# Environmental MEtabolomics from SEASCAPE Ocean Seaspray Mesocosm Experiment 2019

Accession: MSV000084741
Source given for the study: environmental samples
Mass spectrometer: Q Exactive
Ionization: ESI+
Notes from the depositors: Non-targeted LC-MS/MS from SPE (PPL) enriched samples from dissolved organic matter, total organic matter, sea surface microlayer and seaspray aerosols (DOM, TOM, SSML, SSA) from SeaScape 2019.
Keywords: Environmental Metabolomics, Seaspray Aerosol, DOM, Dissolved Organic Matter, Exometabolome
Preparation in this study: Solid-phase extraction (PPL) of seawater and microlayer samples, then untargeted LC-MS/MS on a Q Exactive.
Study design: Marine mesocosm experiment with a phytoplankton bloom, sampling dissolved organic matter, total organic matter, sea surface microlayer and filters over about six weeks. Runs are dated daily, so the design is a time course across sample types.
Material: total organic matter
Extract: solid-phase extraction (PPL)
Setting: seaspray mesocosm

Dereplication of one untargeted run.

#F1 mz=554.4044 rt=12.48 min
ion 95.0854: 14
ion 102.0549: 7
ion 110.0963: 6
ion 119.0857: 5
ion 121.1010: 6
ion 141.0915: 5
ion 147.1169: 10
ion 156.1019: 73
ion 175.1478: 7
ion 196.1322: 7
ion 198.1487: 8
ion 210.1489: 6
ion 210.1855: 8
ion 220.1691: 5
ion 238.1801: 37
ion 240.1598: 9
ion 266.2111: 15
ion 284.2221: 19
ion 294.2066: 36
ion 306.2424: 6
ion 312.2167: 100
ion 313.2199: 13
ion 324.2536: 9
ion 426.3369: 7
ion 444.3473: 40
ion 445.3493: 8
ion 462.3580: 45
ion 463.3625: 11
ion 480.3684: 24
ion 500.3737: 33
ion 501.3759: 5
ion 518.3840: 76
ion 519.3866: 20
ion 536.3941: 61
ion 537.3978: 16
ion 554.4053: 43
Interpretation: Ion formula C31H56NO7+; adduct and structure open. Estimated probability 0.91.
Assigned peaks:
- m/z 554.4053 precursor
- m/z 536.3941 C31H54NO6+ loss of H2O
- m/z 518.3840 C31H52NO5+ loss of 2 H2O
- m/z 500.3737 C31H50NO4+ loss of 3 H2O
- m/z 480.3684 C28H50NO5+ loss of C3H6O2
- m/z 462.3580 C28H48NO4+ loss of C3H8O3
- m/z 444.3473 C28H46NO3+ loss of C3H10O4
- m/z 426.3369 C28H44NO2+ loss of C3H12O5
- m/z 324.2536 C19H34NO3+
- m/z 312.2167 C17H30NO4+
- m/z 306.2424 C19H32NO2+
- m/z 294.2066 C17H28NO3+
- m/z 284.2221 C16H30NO3+
- m/z 266.2111 C16H28NO2+
- m/z 240.1598 C13H22NO3+
- m/z 238.1801 C14H24NO2+
- m/z 220.1691 C14H22NO+
- m/z 210.1855 C13H24NO+
- m/z 210.1489 C12H20NO2+
- m/z 198.1487 C11H20NO2+
- m/z 196.1322 C11H18NO2+
- m/z 175.1478 C13H19+
- m/z 156.1019 C8H14NO2+
- m/z 147.1169 C11H15+
- m/z 141.0915 C8H13O2+
- m/z 121.1010 C9H13+
- m/z 119.0857 C9H11+
- m/z 110.0963 C7H12N+
- m/z 102.0549 C4H8NO2+
- m/z 95.0854 C7H11+

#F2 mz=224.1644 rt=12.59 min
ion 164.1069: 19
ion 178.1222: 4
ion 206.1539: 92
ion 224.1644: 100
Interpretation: Ion C13H22NO2+, likely [M+H]+ of C13H21NO2; structure open. Estimated probability 0.86.
Assigned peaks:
- m/z 224.1644 precursor
- m/z 206.1539 C13H20NO+ loss of H2O
- m/z 178.1222 C11H16NO+ loss of C2H6O
- m/z 164.1069 C10H14NO+ loss of C3H8O

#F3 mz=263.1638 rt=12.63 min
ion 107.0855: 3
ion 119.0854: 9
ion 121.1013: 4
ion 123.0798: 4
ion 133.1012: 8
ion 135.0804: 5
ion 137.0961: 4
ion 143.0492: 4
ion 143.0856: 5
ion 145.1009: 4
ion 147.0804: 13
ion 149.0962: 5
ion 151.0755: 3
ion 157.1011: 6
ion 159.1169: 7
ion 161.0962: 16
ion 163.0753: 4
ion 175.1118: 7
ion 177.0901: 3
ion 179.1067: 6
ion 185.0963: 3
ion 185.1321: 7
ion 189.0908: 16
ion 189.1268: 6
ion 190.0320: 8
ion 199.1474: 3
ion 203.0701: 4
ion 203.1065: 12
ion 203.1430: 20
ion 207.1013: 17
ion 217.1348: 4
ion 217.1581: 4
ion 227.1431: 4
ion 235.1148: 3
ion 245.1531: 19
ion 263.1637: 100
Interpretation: Ion formula C16H23O3+; adduct and structure open. Estimated probability 1.00.
Assigned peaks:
- m/z 263.1637 precursor
- m/z 245.1531 C16H21O2+ loss of H2O
- m/z 227.1431 C16H19O+ loss of 2 H2O
- m/z 217.1581 C15H21O+ loss of CH2O2
- m/z 207.1013 C12H15O3+ loss of C4H8
- m/z 203.1430 C14H19O+ loss of C2H4O2
- m/z 203.1065 C13H15O2+ loss of C3H8O
- m/z 199.1474 C15H19+ loss of CH2O2 + H2O
- m/z 189.1268 C13H17O+ loss of C3H6O2
- m/z 189.0908 C12H13O2+ loss of C4H10O
- m/z 185.1321 C14H17+ loss of C2H6O3
- m/z 185.0963 C13H13O+ loss of C3H10O2
- m/z 179.1067 C11H15O2+ loss of C5H8O
- m/z 177.0901 C11H13O2+ loss of C5H10O
- m/z 175.1118 C12H15O+ loss of C4H8O2
- m/z 163.0753 C10H11O2+ loss of C6H12O
- m/z 161.0962 C11H13O+ loss of C5H10O2
- m/z 159.1169 C12H15+ loss of C4H8O3
- m/z 157.1011 C12H13+ loss of C4H10O3
- m/z 151.0755 C9H11O2+ loss of C7H12O
- m/z 149.0962 C10H13O+ loss of C6H10O2
- m/z 147.0804 C10H11O+ loss of C6H12O2
- m/z 145.1009 C11H13+ loss of C5H10O3
- m/z 143.0856 C11H11+ loss of C5H12O3
- m/z 143.0492 C10H7O+ loss of C6H16O2
- m/z 137.0961 C9H13O+ loss of C7H10O2
- m/z 135.0804 C9H11O+ loss of C7H12O2
- m/z 133.1012 C10H13+ loss of C6H10O3
- m/z 123.0798 C8H11O+ loss of C8H12O2
- m/z 121.1013 C9H13+ loss of C7H10O3
- m/z 119.0854 C9H11+ loss of C7H12O3
- m/z 107.0855 C8H11+ loss of C8H12O3

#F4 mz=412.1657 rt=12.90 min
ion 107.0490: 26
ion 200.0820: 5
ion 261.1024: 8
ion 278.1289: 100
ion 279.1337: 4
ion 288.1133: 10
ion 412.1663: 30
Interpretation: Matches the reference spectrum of Coelenteramide. Formula C25H21N3O3, ion [M+H]+, structure OC(Cc1ccc(O)cc1)=Nc1ncc(-c2ccc(O)cc2)nc1Cc1ccccc1. No standard was run, so an isomer is possible. Belongs to Benzene and substituted derivatives.
Assigned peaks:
- m/z 412.1663 precursor
- m/z 288.1133 C18H14N3O+ loss of C7H8O2
- m/z 278.1289 C17H16N3O+ loss of C8H6O2
- m/z 261.1024 C17H13N2O+ (piece *c1ncc(-c2ccc(O)cc2)nc1Cc1ccccc1)
- m/z 200.0820 C11H10N3O+
- m/z 107.0490 C7H7O+ hydroxybenzyl

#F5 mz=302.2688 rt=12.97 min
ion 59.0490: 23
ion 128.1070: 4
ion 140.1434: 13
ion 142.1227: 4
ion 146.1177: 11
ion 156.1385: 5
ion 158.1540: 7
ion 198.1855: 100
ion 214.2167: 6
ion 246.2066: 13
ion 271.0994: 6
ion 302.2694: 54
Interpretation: Ion formula C17H36NO3+; adduct and structure open. Estimated probability 0.93.
Assigned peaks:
- m/z 302.2694 precursor
- m/z 246.2066 C13H28NO3+ loss of C4H8
- m/z 214.2167 C13H28NO+ loss of C4H8O2
- m/z 198.1855 C12H24NO+ loss of C5H12O2
- m/z 158.1540 C9H20NO+ loss of C8H16O2
- m/z 156.1385 C9H18NO+ loss of C8H18O2
- m/z 146.1177 C7H16NO2+ loss of C10H20O
- m/z 142.1227 C8H16NO+ loss of C9H20O2
- m/z 140.1434 C9H18N+ loss of C8H18O3
- m/z 128.1070 C7H14NO+ loss of C10H22O2
- m/z 59.0490 C3H7O+

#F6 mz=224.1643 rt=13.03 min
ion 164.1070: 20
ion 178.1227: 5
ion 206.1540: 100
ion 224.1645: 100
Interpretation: Ion C13H22NO2+, likely [M+H]+ of C13H21NO2; structure open. Estimated probability 0.86.
Assigned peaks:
- m/z 224.1645 precursor
- m/z 206.1540 C13H20NO+ loss of H2O
- m/z 178.1227 C11H16NO+ loss of C2H6O
- m/z 164.1070 C10H14NO+ loss of C3H8O

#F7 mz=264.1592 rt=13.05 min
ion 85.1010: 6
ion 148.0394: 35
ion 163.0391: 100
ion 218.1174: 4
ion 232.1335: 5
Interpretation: Ion formula C15H22NO3+; adduct and structure open. Class: Benzene and substituted derivatives. Estimated probability 1.00.
Assigned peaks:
- m/z 232.1335 C14H18NO2+ loss of CH4O
- m/z 218.1174 C13H16NO2+ loss of C2H6O
- m/z 163.0391 C9H7O3+ loss of C6H15N
- m/z 148.0394 C8H6NO2+ loss of C7H16O
- m/z 85.1010 C6H13+ loss of C9H9NO3

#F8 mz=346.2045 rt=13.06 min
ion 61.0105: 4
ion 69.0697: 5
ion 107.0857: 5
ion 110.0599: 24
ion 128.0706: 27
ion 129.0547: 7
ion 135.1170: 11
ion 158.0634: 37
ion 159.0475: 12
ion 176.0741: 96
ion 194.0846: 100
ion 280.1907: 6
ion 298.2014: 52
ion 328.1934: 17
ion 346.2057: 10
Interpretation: Tentative composition C17H32NO4S+. Estimated probability 0.87.
Assigned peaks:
- m/z 346.2057 precursor
- m/z 328.1934 C17H30NO3S+ loss of H2O
- m/z 298.2014 C16H28NO4+ loss of CH4S
- m/z 280.1907 C16H26NO3+ loss of CH6OS
- m/z 194.0846 C7H16NO3S+ loss of C10H16O
- m/z 176.0741 C7H14NO2S+ loss of C10H18O2
- m/z 159.0475 C7H11O2S+ loss of C10H21NO2
- m/z 158.0634 C7H12NOS+ loss of C10H20O3
- m/z 135.1170 C10H15+
- m/z 129.0547 C6H9O3+
- m/z 128.0706 C6H10NO2+
- m/z 110.0599 C6H8NO+
- m/z 107.0857 C8H11+
- m/z 69.0697 C5H9+
- m/z 61.0105 C2H5S+

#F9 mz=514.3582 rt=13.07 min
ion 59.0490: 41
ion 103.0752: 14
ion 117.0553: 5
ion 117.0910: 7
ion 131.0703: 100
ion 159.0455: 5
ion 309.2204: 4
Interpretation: Ion C24H52NO10+, likely [M+NH4]+ of C24H48O10; structure open. Estimated probability 0.95.
Assigned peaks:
- m/z 131.0703 C6H11O3+
- m/z 117.0910 C6H13O2+
- m/z 117.0553 C5H9O3+
- m/z 103.0752 C5H11O2+
- m/z 59.0490 C3H7O+
Structure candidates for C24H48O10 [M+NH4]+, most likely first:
- CC(O)COC(C)COC(C)COC(C)COC(C)COC(C)COC(C)COC(C)C(=O)O (in silico): 0.16
- CC(O)COC(C)COC(C)COC(C)C(=O)OC(C)COC(C)COC(C)COC(C)CO: 0.08
- CC(O)COC(C)COC(C)COC(C)COC(C)COC(C)COC(C)COCCC(=O)O: 0.04
- none of these: 0.72

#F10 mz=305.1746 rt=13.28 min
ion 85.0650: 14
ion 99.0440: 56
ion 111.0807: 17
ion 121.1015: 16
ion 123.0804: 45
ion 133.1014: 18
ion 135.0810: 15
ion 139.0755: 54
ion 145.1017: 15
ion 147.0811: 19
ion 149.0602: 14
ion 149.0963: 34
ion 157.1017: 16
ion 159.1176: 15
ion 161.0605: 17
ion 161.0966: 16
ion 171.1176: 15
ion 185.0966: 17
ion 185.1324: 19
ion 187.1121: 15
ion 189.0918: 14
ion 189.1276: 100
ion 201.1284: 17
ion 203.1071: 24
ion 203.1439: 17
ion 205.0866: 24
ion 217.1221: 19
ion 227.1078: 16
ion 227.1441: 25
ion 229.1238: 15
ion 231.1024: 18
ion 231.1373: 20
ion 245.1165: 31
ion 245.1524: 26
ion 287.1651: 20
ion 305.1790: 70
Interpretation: Ion formula C18H25O4+; adduct and structure open. Estimated probability 1.00.
Assigned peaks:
- m/z 245.1165 C15H17O3+ loss of C3H8O
- m/z 231.1373 C15H19O2+ loss of C3H6O2
- m/z 231.1024 C14H15O3+ loss of C4H10O
- m/z 217.1221 C14H17O2+ loss of C4H8O2
- m/z 205.0866 C12H13O3+ loss of C6H12O
- m/z 203.1439 C14H19O+ loss of C4H6O3
- m/z 203.1071 C13H15O2+ loss of C5H10O2
- m/z 189.1276 C13H17O+ loss of C5H8O3
- m/z 189.0918 C12H13O2+ loss of C6H12O2
- m/z 187.1121 C13H15O+ loss of C5H10O3
- m/z 185.1324 C14H17+ loss of C4H8O4
- m/z 185.0966 C13H13O+ loss of C5H12O3
- m/z 171.1176 C13H15+ loss of C5H10O4
- m/z 161.0966 C11H13O+ loss of C7H12O3
- m/z 161.0605 C10H9O2+ loss of C8H16O2
- m/z 159.1176 C12H15+ loss of C6H10O4
- m/z 157.1017 C12H13+ loss of C6H12O4
- m/z 149.0963 C10H13O+ loss of C8H12O3
- m/z 149.0602 C9H9O2+ loss of C9H16O2
- m/z 147.0811 C10H11O+ loss of C8H14O3
- m/z 145.1017 C11H13+ loss of C7H12O4
- m/z 139.0755 C8H11O2+ loss of C10H14O2
- m/z 135.0810 C9H11O+ loss of C9H14O3
- m/z 133.1014 C10H13+ loss of C8H12O4
- m/z 123.0804 C8H11O+ loss of C10H14O3
- m/z 121.1015 C9H13+ loss of C9H12O4
- m/z 111.0807 C7H11O+ loss of C11H14O3
- m/z 99.0440 C5H7O2+
- m/z 85.0650 C5H9O+

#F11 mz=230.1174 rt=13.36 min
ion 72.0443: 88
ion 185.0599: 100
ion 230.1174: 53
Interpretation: Ion C14H16NO2+, likely [M+H]+ of C14H15NO2; structure open. Estimated probability 1.00.
Assigned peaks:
- m/z 230.1174 precursor
- m/z 185.0599 C12H9O2+ loss of C2H7N
- m/z 72.0443 C3H6NO+ loss of C11H10O
Structure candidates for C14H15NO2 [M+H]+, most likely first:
- Cc1oc(-c2ccccc2)cc1C(=O)N(C)C (in silico): 0.15
- none of these: 0.85

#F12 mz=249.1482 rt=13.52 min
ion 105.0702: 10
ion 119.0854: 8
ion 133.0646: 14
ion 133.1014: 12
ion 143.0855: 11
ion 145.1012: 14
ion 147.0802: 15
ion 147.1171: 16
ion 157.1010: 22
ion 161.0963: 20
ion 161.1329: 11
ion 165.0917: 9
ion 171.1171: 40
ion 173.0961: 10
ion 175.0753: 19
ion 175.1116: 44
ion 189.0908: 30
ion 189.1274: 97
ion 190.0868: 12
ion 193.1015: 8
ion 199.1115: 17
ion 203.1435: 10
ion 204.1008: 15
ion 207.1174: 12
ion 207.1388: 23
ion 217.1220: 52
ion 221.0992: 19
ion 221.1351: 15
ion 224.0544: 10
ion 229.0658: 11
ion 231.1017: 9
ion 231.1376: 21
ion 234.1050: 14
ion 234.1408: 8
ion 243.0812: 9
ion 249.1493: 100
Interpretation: Ion formula C15H21O3+; adduct and structure open. Estimated probability 1.00.
Assigned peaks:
- m/z 249.1493 precursor
- m/z 231.1376 C15H19O2+ loss of H2O
- m/z 217.1220 C14H17O2+ loss of CH4O
- m/z 207.1388 C13H19O2+ loss of C2H2O
- m/z 203.1435 C14H19O+ loss of CH2O2
- m/z 199.1115 C14H15O+ loss of CH6O2
- m/z 189.1274 C13H17O+ loss of C2H4O2
- m/z 189.0908 C12H13O2+ loss of C3H8O
- m/z 175.1116 C12H15O+ loss of C3H6O2
- m/z 175.0753 C11H11O2+ loss of C4H10O
- m/z 173.0961 C12H13O+ loss of C3H8O2
- m/z 171.1171 C13H15+ loss of C2H6O3
- m/z 165.0917 C10H13O2+ loss of C5H8O
- m/z 161.1329 C12H17+ loss of C3H4O3
- m/z 161.0963 C11H13O+ loss of C4H8O2
- m/z 157.1010 C12H13+ loss of C3H8O3
- m/z 147.1171 C11H15+ loss of C4H6O3
- m/z 147.0802 C10H11O+ loss of C5H10O2
- m/z 145.1012 C11H13+ loss of C4H8O3
- m/z 143.0855 C11H11+ loss of C4H10O3
- m/z 133.1014 C10H13+ loss of C5H8O3
- m/z 133.0646 C9H9O+ loss of C6H12O2
- m/z 119.0854 C9H11+ loss of C6H10O3
- m/z 105.0702 C8H9+ loss of C7H12O3

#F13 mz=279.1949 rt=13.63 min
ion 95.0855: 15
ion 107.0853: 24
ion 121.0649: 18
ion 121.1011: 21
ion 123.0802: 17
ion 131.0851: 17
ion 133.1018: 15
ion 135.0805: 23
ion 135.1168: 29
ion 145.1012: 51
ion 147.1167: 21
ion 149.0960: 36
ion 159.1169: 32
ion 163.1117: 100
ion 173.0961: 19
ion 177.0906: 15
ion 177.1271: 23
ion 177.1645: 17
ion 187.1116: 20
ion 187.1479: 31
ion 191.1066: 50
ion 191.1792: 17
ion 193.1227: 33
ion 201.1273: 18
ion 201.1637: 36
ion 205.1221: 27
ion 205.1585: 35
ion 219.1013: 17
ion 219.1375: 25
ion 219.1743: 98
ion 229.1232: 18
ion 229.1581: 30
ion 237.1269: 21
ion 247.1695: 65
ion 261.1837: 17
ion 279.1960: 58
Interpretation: Ion formula C17H27O3+; adduct and structure open. Estimated probability 1.00.
Assigned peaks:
- m/z 279.1960 precursor
- m/z 247.1695 C16H23O2+ loss of CH4O
- m/z 229.1581 C16H21O+ loss of CH6O2
- m/z 219.1743 C15H23O+ loss of C2H4O2
- m/z 219.1375 C14H19O2+ loss of C3H8O
- m/z 205.1585 C14H21O+ loss of C3H6O2
- m/z 205.1221 C13H17O2+ loss of C4H10O
- m/z 201.1637 C15H21+ loss of C2H6O3
- m/z 201.1273 C14H17O+ loss of C3H10O2
- m/z 193.1227 C12H17O2+ loss of C5H10O
- m/z 191.1792 C14H23+ loss of C3H4O3
- m/z 191.1066 C12H15O2+ loss of C5H12O
- m/z 187.1479 C14H19+ loss of C3H8O3
- m/z 177.1645 C13H21+ loss of C4H6O3
- m/z 177.1271 C12H17O+ loss of C5H10O2
- m/z 177.0906 C11H13O2+ loss of C6H14O
- m/z 163.1117 C11H15O+ loss of C6H12O2
- m/z 159.1169 C12H15+ loss of C5H12O3
- m/z 149.0960 C10H13O+ loss of C7H14O2
- m/z 147.1167 C11H15+ loss of C6H12O3
- m/z 145.1012 C11H13+ loss of C6H14O3
- m/z 135.1168 C10H15+ loss of C7H12O3
- m/z 135.0805 C9H11O+ loss of C8H16O2
- m/z 133.1018 C10H13+ loss of C7H14O3
- m/z 131.0851 C10H11+ loss of C7H16O3
- m/z 123.0802 C8H11O+ loss of C9H16O2
- m/z 121.1011 C9H13+ loss of C8H14O3
- m/z 121.0649 C8H9O+ loss of C9H18O2
- m/z 107.0853 C8H11+ loss of C9H16O3
- m/z 95.0855 C7H11+ loss of C10H16O3

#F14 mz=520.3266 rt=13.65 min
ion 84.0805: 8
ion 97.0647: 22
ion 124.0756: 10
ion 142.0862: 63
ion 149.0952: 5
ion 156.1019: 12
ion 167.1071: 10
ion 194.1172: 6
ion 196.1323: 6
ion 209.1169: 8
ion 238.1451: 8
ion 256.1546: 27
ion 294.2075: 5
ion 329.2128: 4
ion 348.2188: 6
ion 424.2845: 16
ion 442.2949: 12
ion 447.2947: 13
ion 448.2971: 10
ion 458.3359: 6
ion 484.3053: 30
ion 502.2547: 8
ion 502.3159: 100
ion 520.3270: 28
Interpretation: Ion formula C29H46NO7+; adduct and structure open. Estimated probability 0.93.
Assigned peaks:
- m/z 520.3270 precursor
- m/z 502.3159 C29H44NO6+ loss of H2O
- m/z 484.3053 C29H42NO5+ loss of 2 H2O
- m/z 442.2949 C27H40NO4+ loss of C2H6O3
- m/z 424.2845 C27H38NO3+ loss of C2H8O4
- m/z 256.1546 C13H22NO4+
- m/z 209.1169 C12H17O3+
- m/z 196.1323 C11H18NO2+
- m/z 194.1172 C11H16NO2+
- m/z 167.1071 C10H15O2+
- m/z 156.1019 C8H14NO2+
- m/z 149.0952 C10H13O+
- m/z 142.0862 C7H12NO2+
- m/z 124.0756 C7H10NO+
- m/z 97.0647 C6H9O+
- m/z 84.0805 C5H10N+

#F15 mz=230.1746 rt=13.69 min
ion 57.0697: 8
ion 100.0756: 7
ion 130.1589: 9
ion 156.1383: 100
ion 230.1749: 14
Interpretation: Ion C12H24NO3+, likely [M+H]+ of C12H23NO3; structure open. Class: Carboxylic acids and derivatives. Estimated probability 0.89.
Assigned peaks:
- m/z 230.1749 precursor
- m/z 156.1383 C9H18NO+ loss of C3H6O2
- m/z 130.1589 C8H20N+ loss of C4H4O3
- m/z 100.0756 C5H10NO+ loss of C7H14O2
- m/z 57.0697 C4H9+ loss of C8H15NO3
Structure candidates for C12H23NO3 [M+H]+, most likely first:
- methyl 3-(dibutylamino)-3-oxopropanoate, CCCCN(CCCC)C(=O)CC(=O)OC: 0.49
- none of these: 0.51

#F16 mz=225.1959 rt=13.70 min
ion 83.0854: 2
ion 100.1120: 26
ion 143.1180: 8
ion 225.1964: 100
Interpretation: Dicyclohexylurea, O=C(NC1CCCCC1)NC1CCCCC1; C13H24N2O, [M+H]+. No standard was run. Class: Organic carbonic acids and derivatives. Estimated probability 0.98.
Assigned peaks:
- m/z 225.1964 precursor
- m/z 143.1180 C7H15N2O+ (piece *NC(=O)NC1CCCCC1)
- m/z 100.1120 C6H14N+ (piece *NC1CCCCC1)
- m/z 83.0854 C6H11+ (piece *C1CCCCC1)
Structure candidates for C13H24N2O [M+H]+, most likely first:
- Dicyclohexylurea, O=C(NC1CCCCC1)NC1CCCCC1: 0.98
- none of these: 0.02

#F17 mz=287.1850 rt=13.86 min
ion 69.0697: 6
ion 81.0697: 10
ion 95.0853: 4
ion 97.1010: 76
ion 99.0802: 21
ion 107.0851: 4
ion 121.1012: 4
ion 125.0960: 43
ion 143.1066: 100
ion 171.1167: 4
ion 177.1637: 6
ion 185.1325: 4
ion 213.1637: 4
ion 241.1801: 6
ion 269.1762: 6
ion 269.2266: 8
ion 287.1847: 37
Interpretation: Ion formula C15H27O5+; adduct and structure open. Estimated probability 0.98.
Assigned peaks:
- m/z 287.1847 precursor
- m/z 241.1801 C14H25O3+ loss of CH2O2
- m/z 185.1325 C14H17+ loss of CH10O5
- m/z 177.1637 C13H21+ loss of C2H6O5
- m/z 171.1167 C13H15+ loss of C2H12O5
- m/z 143.1066 C8H15O2+ loss of C7H12O3
- m/z 125.0960 C8H13O+ loss of C7H14O4
- m/z 121.1012 C9H13+ loss of C6H14O5
- m/z 107.0851 C8H11+ loss of C7H16O5
- m/z 99.0802 C6H11O+ loss of C9H16O4
- m/z 97.1010 C7H13+ loss of C8H14O5
- m/z 95.0853 C7H11+ loss of C8H16O5
- m/z 81.0697 C6H9+
- m/z 69.0697 C5H9+

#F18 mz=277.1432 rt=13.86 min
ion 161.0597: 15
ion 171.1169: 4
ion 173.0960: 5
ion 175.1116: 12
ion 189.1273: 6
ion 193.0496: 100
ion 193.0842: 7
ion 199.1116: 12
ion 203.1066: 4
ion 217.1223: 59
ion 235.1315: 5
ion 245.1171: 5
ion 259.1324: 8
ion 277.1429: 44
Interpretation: Ion formula C16H21O4+; adduct and structure open. Estimated probability 0.98.
Assigned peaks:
- m/z 277.1429 precursor
- m/z 259.1324 C16H19O3+ loss of H2O
- m/z 245.1171 C15H17O3+ loss of CH4O
- m/z 217.1223 C14H17O2+ loss of C2H4O2
- m/z 203.1066 C13H15O2+ loss of C3H6O2
- m/z 199.1116 C14H15O+ loss of C2H6O3
- m/z 193.0496 C10H9O4+ loss of C6H12
- m/z 189.1273 C13H17O+ loss of C3H4O3
- m/z 175.1116 C12H15O+ loss of C4H6O3
- m/z 173.0960 C12H13O+ loss of C4H8O3
- m/z 171.1169 C13H15+ loss of C3H6O4
- m/z 161.0597 C10H9O2+ loss of C6H12O2
